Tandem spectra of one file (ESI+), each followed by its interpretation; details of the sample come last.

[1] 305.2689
89.060 100
85.101 36 C6H13+
83.086 10 C6H11+
87.044 8 C4H7O2+
217.105 7
203.089 6
131.107 6 C7H15O2+
231.120 6
189.074 5
175.058 5
97.101 4 C7H13+
147.102 3
245.136 3
107.070 3
What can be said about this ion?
Ion C17H37O4+, likely [M+H]+ of C17H36O4; structure open. RT = 10.7 min.
Possible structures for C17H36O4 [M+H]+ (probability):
0.17 CCCCCCCCCCOCCOCCOCC(C)O (in silico)
0.03 CCCCCCCCCCOCCOCCOCCCO (in silico)
0.80 not listed

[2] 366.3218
89.060 100
85.101 66 C6H13+
349.295 35 C19H41O5+ (NH3 lost)
243.232 19
229.216 16
103.075 14 C5H11O2+
131.107 14 C7H15O2+
87.081 12 C5H11O+
133.086 9
287.258 8 C17H35O3+ (C2H9NO2 lost)
83.086 8 C6H11+
87.044 8 C4H7O2+
141.164 7 C10H21+
147.102 6 C7H15O3+
Identity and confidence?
Ion C19H44NO5+, likely [M+NH4]+ of C19H40O5; structure open. RT = 10.7 min

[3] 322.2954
89.060 100
85.101 45 C6H13+
229.216 15 C14H29O2+ (C3H11NO2 lost)
305.269 14 C17H37O4+ (NH3 lost)
131.107 11 C7H15O2+
103.075 9 C5H11O2+
147.102 7 C7H15O3+
83.086 7 C6H11+
87.044 6 C4H7O2+
87.081 5 C5H11O+
243.232 5 C15H31O2+ (C2H9NO2 lost)
287.259 5
151.097 5 C6H15O4+
299.062 4
Best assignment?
Ion C17H40NO4+, likely [M+NH4]+ of C17H36O4; structure open. RT = 10.7 min.
Possible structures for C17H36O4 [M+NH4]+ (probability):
0.16 CCCCCCCCCCOCCOCCOCC(C)O (in silico)
0.84 not listed

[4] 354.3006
172.133 100 C9H18NO2+
154.123 85 C9H16NO+
309.225 28
109.101 14 C8H13+
312.233 5
95.086 5 C7H11+
137.096 4 C9H13O+
119.086 3
93.070 2
81.070 2 C6H9+
336.234 2
91.054 2
121.101 2
136.112 2
What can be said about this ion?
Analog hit: GABA-C12:0 | CCCCCCCCCCCC(=O)NCCCC(=O)O | [M+H]+ | delta +68.0626 | +C5H8. Ion C21H40NO3+, neutral C21H39NO3. Treat the relationship as a lead only. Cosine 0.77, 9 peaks. RT = 10.7 min

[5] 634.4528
89.060 100 C4H9O2+
133.086 78 C6H13O3+
291.232 39 C19H31O2+
121.065 26 C8H9O+
247.206 24 C17H27O+
105.070 24
85.101 20 C6H13+
99.044 19
87.044 18 C4H7O2+
177.113 16 C8H17O4+
149.096 16 C10H13O+
165.091 15 C10H13O2+
233.154 15
617.428 13 C33H61O10+ (NH3 lost)
What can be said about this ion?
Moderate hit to Nonoxynol-9, CCCCCCCCCc1ccc(OCCOCCOCCOCCOCCOCCOCCOCCOCCO)cc1; C33H60O10 as [M+NH4]+. The formula is firmer than the structure. RT = 10.7 min

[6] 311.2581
293.248 100 C19H33O2+ (H2O lost)
95.086 69 C7H11+
81.070 44 C6H9+
121.101 43
109.101 43 C8H13+
135.117 35 C10H15+
275.237 27 C19H31O+ (2 H2O lost)
123.117 26 C9H15+
107.086 21 C8H11+
93.070 19 C7H9+
83.086 18 C6H11+
149.133 17 C11H17+
137.133 16 C10H17+
119.049 16
Which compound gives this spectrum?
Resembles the [M+H]+ spectrum of FA 20:2 (m/z 309.2788); the precursor differs by +O -CH2. So [M+H]+ of C19H34O3. The link is tentative. RT = 10.8 min

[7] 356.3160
321.279 100 C21H37O2+ (H2O + NH3 lost)
311.241 91
233.190 53
95.086 50 C7H11+
314.248 39
81.070 36 C6H9+
109.101 31 C8H13+
293.247 30 C19H33O2+ (C2H9NO lost)
121.101 27
135.117 25 C10H15+
93.070 22 C7H9+
135.080 21 C9H11O+
156.138 19 C9H18NO+
338.252 19
What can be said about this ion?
Composition C21H42NO3+; not identified further. RT = 10.8 min

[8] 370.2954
227.128 100 C12H19O4+
121.065 74 C8H9O+
165.091 56 C10H13O2+
89.060 28
85.101 23 C6H13+
133.086 19
93.070 9 C7H9+
139.075 8 C8H11O2+
95.049 4 C6H7O+
209.117 4
147.080 4
353.305 2
183.102 2
95.086 2
Annotation?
Ion C21H40NO4+, likely [M+NH4]+ of C21H36O4; structure open. RT = 10.8 min.
Possible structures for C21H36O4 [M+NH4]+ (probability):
0.29 CCCCCCC(C)(C)c1ccc(OCCOCCOCCO)cc1
0.71 not listed

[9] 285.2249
285.225 100 C17H33OS+ precursor
95.086 12 C7H11+
109.101 10 C8H13+
83.086 8 C6H11+
81.070 8 C6H9+
97.101 7 C7H13+
123.117 7 C9H15+
77.006 5 C2H5OS+
111.117 4 C8H15+
137.133 3 C10H17+
147.084 3 C7H15OS+
235.242 3 C17H31+ (H2OS lost)
91.021 2 C3H7OS+
133.068 2 C6H13OS+
Best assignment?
Ion C17H33OS+, likely [M+H]+ of C17H32OS; structure open. RT = 10.8 min

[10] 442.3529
89.060 100
133.086 57
112.076 26
307.073 25
107.086 25 C8H11+
95.086 23 C7H11+
109.101 21 C8H13+
93.070 19 C7H9+
130.087 19
177.113 18
121.101 18
235.170 18 C15H23O2+
442.346 18
81.070 16 C6H9+
Which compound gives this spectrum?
Tentative composition C25H48NO5+. RT = 10.8 min

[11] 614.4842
173.154 100 C10H21O2+
89.060 57 C4H9O2+
115.112 46 C7H15O+
117.091 42 C6H13O2+
133.086 38 C6H13O3+
103.039 24 C4H7O3+
85.065 15 C5H9O+
85.101 14 C6H13+
149.096 11 C10H13O+
93.070 10 C7H9+
231.196 10 C13H27O3+
109.065 9 C7H9O+
105.070 9 C8H9+
95.086 9 C7H11+
Annotation?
Ion C31H68NO10+, likely [M+NH4]+ of C31H64O10; structure open. RT = 10.9 min.
Possible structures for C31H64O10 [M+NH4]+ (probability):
0.43 CCCCOCC(C)OCC(C)OCC(C)OCC(C)OCC(C)OCC(C)OCC(C)OCC(C)OCC(C)O
0.14 CCCCOC(C)COC(C)COC(C)COC(C)COC(C)COC(C)COC(C)COC(C)COC(C)CO
0.43 not listed

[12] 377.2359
119.016 100 C4H7O2S+
105.001 58 C3H5O2S+
85.101 16 C6H13+
87.044 12 C4H7O2+
191.037 10 C7H11O4S+
89.060 10
77.006 7 C2H5OS+
195.123 5 C8H19O5+
137.027 5 C4H9O3S+
133.086 4
85.065 3
111.117 2
121.101 2
95.049 2
Which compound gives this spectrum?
Ion C19H37O5S+, likely [M+H]+ of C19H36O5S; structure open. Likely class: Carboxylic acids and derivatives. RT = 10.9 min

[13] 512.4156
89.060 100 C4H9O2+
133.086 79 C6H13O3+
327.202 52 C14H31O8+
177.112 20 C8H17O4+
239.149 5 C10H23O6+
283.175 4 C12H27O7+
221.138 3
87.044 3
107.085 2
107.070 2
195.123 2
149.096 1
512.416 1 C26H58NO8+ precursor
85.101 1
Which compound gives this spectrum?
Ion C26H58NO8+, likely [M+NH4]+ of C26H54O8; structure open. RT = 10.9 min.
Possible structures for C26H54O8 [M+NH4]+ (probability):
0.30 Dodecylheptaglycol, CCCCCCCCCCCCOCCOCCOCCOCCOCCOCCOCCO
0.05 CCCCCCCCCCC(C)OCCOCCOCCOCCOCCOCCOCCO (in silico)
0.65 not listed

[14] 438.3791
89.060 100
133.086 74
239.149 53 C10H23O6+
421.353 46 C23H49O6+ (NH3 lost)
85.101 40 C6H13+
103.039 19 C4H7O3+
103.075 12 C5H11O2+
177.112 12
147.117 9 C11H15+
87.044 7 C4H7O2+
151.097 6 C6H15O4+
195.123 5 C8H19O5+
83.086 5 C6H11+
97.101 4
Which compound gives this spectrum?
Ion C23H52NO6+, likely [M+NH4]+ of C23H48O6; structure open. RT = 10.9 min.
Possible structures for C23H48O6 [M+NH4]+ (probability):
0.30 2-[2-[2-[2-(2-tridecoxyethoxy)ethoxy]ethoxy]ethoxy]ethanol, CCCCCCCCCCCCCOCCOCCOCCOCCOCCO
0.70 not listed

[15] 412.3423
95.049 100 C6H7O+
113.060 81 C6H9O2+
221.154 69 C14H21O2+
97.065 32 C6H9O+
239.164 28 C14H23O3+
367.285 24 C22H39O4+ (C2H7N lost)
203.143 24 C14H19O+
121.101 24
223.170 21 C14H23O2+
185.133 11 C14H17+
109.101 9 C8H13+
145.101 7 C11H13+
119.086 7 C9H11+
163.112 6 C11H15O+
Which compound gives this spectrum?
Composition C24H46NO4+; not identified further. RT = 10.9 min

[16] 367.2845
95.049 100 C6H7O+
113.060 85 C6H9O2+
221.154 26 C14H21O2+
97.065 24 C6H9O+
121.101 23
203.143 14
185.133 10 C14H17+
111.117 9 C8H15+
145.101 8 C11H13+
109.101 8 C8H13+
119.086 7 C9H11+
239.164 6 C14H23O3+
223.169 6 C14H23O2+
161.133 6 C12H17+
Which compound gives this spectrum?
Composition C22H39O4+; not identified further. RT = 10.9 min

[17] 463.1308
299.062 100 C16H9F2N2O2+
223.064 65
225.043 55
355.070 19
91.057 19 C4H11S+
167.056 18
285.010 13
281.051 12
227.022 11
283.031 10
149.045 9
297.083 8
234.153 7
156.138 6
Best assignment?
C23H25F3N2O5S, [M+H-2H2O]+, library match (level 2). SMILES CC1CN(c2ccc(OC(F)(F)F)cc2)CC(C)N1S(=O)(=O)c1cccc2c1CC(C(=O)O)C2. RT = 11.0 min

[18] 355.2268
281.154 100 C19H21O2+ (C4H10O lost)
239.143 62 C17H19O+
299.164 53 C19H23O3+ (C4H8 lost)
355.226 28 C23H31O3+ precursor
271.169 13 C18H23O2+ (C5H8O lost)
215.107 12 C14H15O2+
229.159 11 C16H21O+
337.217 10 C23H29O2+ (H2O lost)
173.096 10 C12H13O+
257.154 8 C17H21O2+ (C6H10O lost)
295.206 7 C21H27O+ (C2H4O2 lost)
225.091 6 C15H13O2+
243.102 4
201.091 3
Identity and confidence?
Composition C23H31O3+; not identified further. RT = 11.0 min

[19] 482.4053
89.060 100
133.086 63
283.175 41 C12H27O7+
85.101 24 C6H13+
465.380 20 C25H53O7+ (NH3 lost)
177.112 17
156.102 12 C8H14NO2+
156.138 9 C9H18NO+
107.085 8 C8H11+
85.065 7 C5H9O+
149.096 7 C10H13O+
109.101 6 C8H13+
95.086 6 C7H11+
139.075 5 C8H11O2+
Best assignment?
Ion C25H56NO7+, likely [M+NH4]+ of C25H52O7; structure open. RT = 11.0 min.
Possible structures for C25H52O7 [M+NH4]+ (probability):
0.30 CCCCCCCCCCCCCOCCOCCOCCOCCOCCOCCO
0.09 CC(C)CCCCCCCCCCOCCOCCOCCOCCOCCOCCO
0.61 not listed

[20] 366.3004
310.238 100 C18H32NO3+ (C4H8 lost)
366.301 54 C22H40NO3+ precursor
130.159 43 C8H20N+
181.086 11 C10H13O3+
125.023 8 C6H5O3+
254.175 6 C14H24NO3+
167.143 6 C11H19O+
153.091 5 C9H13O2+
321.224 4
156.139 3
209.154 3
237.149 3
210.149 3
Which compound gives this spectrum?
Ion C22H40NO3+, likely [M+H]+ of C22H39NO3; structure open. RT = 11.1 min

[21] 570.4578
89.060 100 C4H9O2+
133.086 66 C6H13O3+
371.228 24 C16H35O9+
177.112 17 C8H17O4+
87.044 4 C4H7O2+
283.175 3
327.201 3
221.138 2
107.070 2
131.070 2
299.062 1
239.149 1
85.101 1
570.458 1 C29H64NO9+ precursor
What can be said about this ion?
Ion C29H64NO9+, likely [M+NH4]+ of C29H60O9; structure open. RT = 11.1 min.
Possible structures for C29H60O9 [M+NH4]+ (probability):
0.26 CCCCCCCCCCCC(C)OCCOCCOCCOCCOCCOCCOCCOCCO
0.14 CCCCCCCCCCCCCOCCOCCOCCOCCOCCOCCOCCOCCO
0.04 CCCCCCCCCCC(CC)OCCOCCOCCOCCOCCOCCOCCOCCO (in silico)
0.03 CCCCCCC(CCCCCC)OCCOCCOCCOCCOCCOCCOCCOCCO (in silico)
0.53 not listed

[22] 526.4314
89.060 100
133.086 79
327.202 46 C14H31O8+
177.112 18
239.149 4 C10H23O6+
283.175 4
87.044 3
221.138 3
85.101 2
107.070 2
195.123 2
131.070 1
526.434 1 C27H60NO8+ precursor
509.405 1
What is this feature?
Ion C27H60NO8+, likely [M+NH4]+ of C27H56O8; structure open. Likely class: Organooxygen compounds. RT = 11.1 min.
Possible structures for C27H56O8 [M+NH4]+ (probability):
0.19 CCCCCCCCCCCCCOCCOCCOCCOCCOCCOCCOCCO
0.10 CCCCCCCCCCCC(C)OCCOCCOCCOCCOCCOCCOCCO (in silico)
0.71 not listed

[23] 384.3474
349.310 100 C23H41O2+ (H2O + NH3 lost)
95.086 43 C7H11+
233.136 39
311.241 38
81.070 37 C6H9+
135.117 35 C10H15+
109.101 32 C8H13+
93.070 24 C7H9+
205.105 23
321.280 21 C21H37O2+ (C2H9NO lost)
121.101 20
366.278 20
123.117 19 C9H15+
149.133 18 C11H17+
What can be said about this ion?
Composition C23H46NO3+; not identified further. RT = 11.1 min

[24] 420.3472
158.118 100 C8H16NO2+
140.107 60 C8H14NO+
171.138 42 C10H19O2+
420.348 34 C26H46NO3+ precursor
95.086 21 C7H11+
97.101 10 C7H13+
402.337 10 C26H44NO2+ (H2O lost)
123.081 6
199.133 6 C11H19O3+
142.123 6 C8H16NO+
81.070 4 C6H9+
109.101 4
384.327 4
93.070 3
Annotation?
Ion C26H46NO3+, likely [M+H]+ of C26H45NO3; structure open. RT = 11.2 min

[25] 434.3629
172.133 100 C9H18NO2+
154.123 65 C9H16NO+
434.363 45 C27H48NO3+ precursor
109.101 14 C8H13+
416.352 14 C27H46NO2+ (H2O lost)
199.133 10 C11H19O3+
398.342 8 C27H44NO+ (2 H2O lost)
95.086 7 C7H11+
156.138 6 C9H18NO+
137.096 5 C9H13O+
81.070 5 C6H9+
119.086 4
213.148 4
93.070 3
Annotation?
Composition C27H48NO3+; not identified further. RT = 11.2 min

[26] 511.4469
172.133 100 C9H18NO2+
154.123 50 C9H16NO+
434.363 17 C27H48NO3+ (C3H11NO lost)
416.353 10 C27H46NO2+ (C3H13NO2 lost)
109.101 9 C8H13+
85.065 6 C5H9O+
167.107 5 C10H15O2+
95.086 4 C7H11+
121.101 4
81.070 4
149.097 4
137.096 3
398.343 3
107.086 3
Which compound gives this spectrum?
Composition C30H59N2O4+; not identified further. RT = 11.2 min

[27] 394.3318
112.076 100 C6H10NO+
130.086 86 C6H12NO2+
195.123 14
89.060 12
133.086 7
84.081 7 C5H10N+
113.060 3
95.049 3
377.327 2
131.070 2
94.065 2
216.141 1
151.096 1
95.086 1
Which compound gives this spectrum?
Ion C24H44NO3+, likely [M+H]+ of C24H43NO3; structure open. RT = 11.2 min

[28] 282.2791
282.279 100 C18H36NO+ precursor
97.101 55 C7H13+
83.086 54 C6H11+
247.242 42 C18H31+ (H2O + NH3 lost)
95.086 37 C7H11+
265.253 36 C18H33O+ (NH3 lost)
81.070 32 C6H9+
135.117 29 C10H15+
121.101 27
111.117 25 C8H15+
149.133 23 C11H17+
109.101 23 C8H13+
114.091 23 C6H12NO+
111.080 19 C7H11O+
What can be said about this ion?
Composition C18H36NO+; not identified further. RT = 11.3 min

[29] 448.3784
85.065 100 C5H9O+
166.123 38 C10H16NO+
149.096 29 C10H13O+
167.107 12 C10H15O2+
121.101 11
107.086 10 C8H11+
148.112 9 C10H14N+
131.086 7 C10H11+
125.096 7 C8H13O+
84.081 7 C5H10N+
282.279 6 C18H36NO+
95.086 5 C7H11+
139.112 5 C9H15O+
93.070 5 C7H9+
Identity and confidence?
Composition C28H50NO3+; not identified further. RT = 11.3 min

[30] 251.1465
251.147 100 C15H23OS+ precursor
205.105 36 C13H17S+ (C2H6O lost)
200.156 34 C15H20+•
191.089 29 C12H15S+ (C3H8O lost)
163.058 27 C10H11S+ (C5H12O lost)
177.073 21 C11H13S+ (C4H10O lost)
179.089 19 C11H15S+ (C4H8O lost)
204.097 14 C13H16S+•
164.066 9 C10H12S+•
233.136 8 C15H21S+ (H2O lost)
171.117 6 C13H15+ (C2H8OS lost)
185.133 5 C14H17+ (CH6OS lost)
189.073 4 C12H13S+ (C3H10O lost)
172.125 2
Best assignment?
Tentative composition C15H23OS+. RT = 11.3 min

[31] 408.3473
126.091 100 C7H12NO+
144.102 67 C7H14NO2+
98.096 16 C6H12N+
83.086 14 C6H11+
81.070 12 C6H9+
89.060 5
82.065 4 C5H8N+
195.123 4
133.086 3
85.065 2
127.075 2
95.086 2
109.065 2
108.081 2
Best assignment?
Ion C25H46NO3+, likely [M+H]+ of C25H45NO3; structure open. RT = 11.3 min

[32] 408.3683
195.123 100 C8H19O5+
89.060 92
133.086 52
126.091 20
144.102 15
151.097 10 C6H15O4+
177.112 9
107.070 8 C4H11O3+
408.365 5 C22H50NO5+ precursor
98.096 4
81.070 3
83.086 3
85.101 2
85.065 1
What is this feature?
Composition C22H50NO5+; not identified further. RT = 11.4 min

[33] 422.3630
140.107 100 C8H14NO+
158.118 88 C8H16NO2+
95.086 30 C7H11+
422.364 18 C26H48NO3+ precursor
97.101 16 C7H13+
85.065 8
123.081 8
404.353 7
147.117 5 C11H15+
81.070 5 C6H9+
387.326 3
122.097 3
386.342 3
166.123 3
What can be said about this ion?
Level 3: related to FA 18:1 amide of gamma-aminobutyric acid, with +C4H6 (+54.0470 Da). So [M+H]+ of C26H47NO3. The formula is firmer than the structure. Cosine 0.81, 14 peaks. RT = 11.4 min

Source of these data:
Source given for the study: environmental samples
Acquired on: Q Exactive
Study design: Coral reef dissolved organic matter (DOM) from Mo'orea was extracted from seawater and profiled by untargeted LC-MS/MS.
Material: seawater DOM (PPL extract)
Setting: coral reef, Mo'orea
Method: Q Exactive LC-MS/MS, PPL extract
Data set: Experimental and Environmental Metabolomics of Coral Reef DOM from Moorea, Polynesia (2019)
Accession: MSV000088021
